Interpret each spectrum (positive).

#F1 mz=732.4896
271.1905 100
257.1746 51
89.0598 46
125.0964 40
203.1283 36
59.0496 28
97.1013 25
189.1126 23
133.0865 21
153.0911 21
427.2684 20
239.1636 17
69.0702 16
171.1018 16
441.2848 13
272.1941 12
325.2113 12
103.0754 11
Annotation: Likely formula C38H66O12 ([M+NH4]+, ion C38H70NO12+). Class: Carboxylic acids and derivatives. (p = 0.92). Elutes at 399 s.
Peak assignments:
- 59.0496 = C3H7O+
- 69.0702 = C5H9+
- 89.0598 = C4H9O2+
- 97.1013 = C7H13+
- 103.0754 = C5H11O2+
- 125.0964 = C8H13O+
- 133.0865 = C6H13O3+
- 153.0911 = C9H13O2+
- 171.1018 = C9H15O3+
- 189.1126 = C9H17O4+
- 203.1283 = C10H19O4+
- 239.1636 = C14H23O3+
- 257.1746 = C14H25O4+
- 271.1905 = C15H27O4+
- 427.2684 = C23H39O7+
- 441.2848 = C24H41O7+

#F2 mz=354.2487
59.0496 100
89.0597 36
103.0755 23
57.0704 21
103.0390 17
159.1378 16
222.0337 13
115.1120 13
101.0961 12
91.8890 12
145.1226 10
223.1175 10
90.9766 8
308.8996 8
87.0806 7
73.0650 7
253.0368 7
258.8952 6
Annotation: Likely formula C16H32O7 ([M+NH4]+, ion C16H36NO7+). Class: Carboxylic acids and derivatives. (p = 0.97). Elutes at 233 s.
Peak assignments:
- 57.0704 = C4H9+
- 59.0496 = C3H7O+
- 73.0650 = C4H9O+
- 87.0806 = C5H11O+
- 89.0597 = C4H9O2+
- 101.0961 = C6H13O+
- 103.0390 = C4H7O3+
- 103.0755 = C5H11O2+
- 115.1120 = C7H15O+
- 145.1226 = C8H17O2+
- 159.1378 = C9H19O2+
- 223.1175 = C9H19O6+

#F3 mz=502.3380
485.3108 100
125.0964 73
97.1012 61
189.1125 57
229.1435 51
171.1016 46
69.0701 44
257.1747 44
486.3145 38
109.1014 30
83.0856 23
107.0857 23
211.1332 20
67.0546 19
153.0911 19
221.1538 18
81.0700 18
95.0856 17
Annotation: Likely formula C26H44O8 ([M+NH4]+, ion C26H48NO8+). (p = 0.90). Elutes at 374 s.
Peak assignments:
- 67.0546 = C5H7+
- 69.0701 = C5H9+
- 81.0700 = C6H9+
- 83.0856 = C6H11+
- 95.0856 = C7H11+
- 97.1012 = C7H13+
- 107.0857 = C8H11+
- 109.1014 = C8H13+
- 125.0964 = C8H13O+
- 153.0911 = C9H13O2+
- 171.1016 = C9H15O3+
- 189.1125 = C9H17O4+
- 211.1332 = C12H19O3+
- 221.1538 = C14H21O2+
- 229.1435 = C12H21O4+
- 257.1747 = C14H25O4+
- 485.3108 = C26H45O8+ (loss of NH3)

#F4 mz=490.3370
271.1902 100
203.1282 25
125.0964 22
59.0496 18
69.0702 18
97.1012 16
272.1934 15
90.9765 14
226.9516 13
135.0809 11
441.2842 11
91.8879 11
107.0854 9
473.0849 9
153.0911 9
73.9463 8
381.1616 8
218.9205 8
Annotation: Likely formula C25H44O8 ([M+NH4]+, ion C25H48NO8+). Class: Fatty Acyls. (p = 0.93). Elutes at 374 s.
Peak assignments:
- 59.0496 = C3H7O+
- 69.0702 = C5H9+
- 97.1012 = C7H13+
- 107.0854 = C8H11+
- 125.0964 = C8H13O+
- 135.0809 = C9H11O+
- 153.0911 = C9H13O2+
- 203.1282 = C10H19O4+
- 271.1902 = C15H27O4+
- 441.2842 = C24H41O7+ (loss of CH7NO)
Possible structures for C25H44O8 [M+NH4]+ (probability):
- COC(=O)CCCCCCCC(=O)OCC(C)(C)COC(=O)CCCCCCCC(=O)OC (in silico) 0.17
- other 0.83

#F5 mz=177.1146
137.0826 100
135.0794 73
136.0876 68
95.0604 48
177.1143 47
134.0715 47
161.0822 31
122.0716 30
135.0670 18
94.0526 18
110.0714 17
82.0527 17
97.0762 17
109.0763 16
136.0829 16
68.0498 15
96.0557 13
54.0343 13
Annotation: Ion formula C9H13N4+; adduct and structure open. (p = 0.91). Elutes at 492 s.
Peak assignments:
- 54.0343 = C3H4N+
- 68.0498 = C4H6N+
- 94.0526 = C5H6N2+•
- 95.0604 = C5H7N2+ (loss of C4H6N2)
- 96.0557 = C4H6N3+ (loss of C5H7N)
- 97.0762 = C5H9N2+ (loss of C4H4N2)
- 109.0763 = C6H9N2+ (loss of C3H4N2)
- 110.0714 = C5H8N3+ (loss of C4H5N)
- 122.0716 = C6H8N3+ (loss of C3H5N)
- 134.0715 = C7H8N3+ (loss of C2H5N)
- 135.0670 = C6H7N4+ (loss of C3H6)
- 135.0794 = C7H9N3+•
- 136.0876 = C7H10N3+ (loss of C2H3N)
- 137.0826 = C6H9N4+ (loss of C3H4)
- 161.0822 = C8H9N4+ (loss of CH4)
- 177.1143 = C9H13N4+ precursor

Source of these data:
Organism or sample type: Homo sapiens
Mass spectrometer: Q Exactive
Study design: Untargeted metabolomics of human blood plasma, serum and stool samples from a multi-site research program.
Study: U19 BEAM-Wake Forest Metabolomic Samples
Keywords: Serum, Plasma, Fecal
